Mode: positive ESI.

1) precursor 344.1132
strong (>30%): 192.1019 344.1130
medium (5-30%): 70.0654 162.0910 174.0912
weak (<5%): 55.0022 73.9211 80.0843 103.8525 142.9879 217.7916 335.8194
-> Formula C18H17NO6 ([M+H]+), rings plus double bonds: 11. No structure assigned. tR 1.6 min.
Peaks: 70.0654 C4H8N+; 162.0910 C10H12NO+; 174.0912 C11H12NO+; 192.1019 C11H14NO2+; 344.1130 C18H18NO6+ (precursor)

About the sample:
Source given for the study: environmental samples
Acquired on: Q Exactive
Method: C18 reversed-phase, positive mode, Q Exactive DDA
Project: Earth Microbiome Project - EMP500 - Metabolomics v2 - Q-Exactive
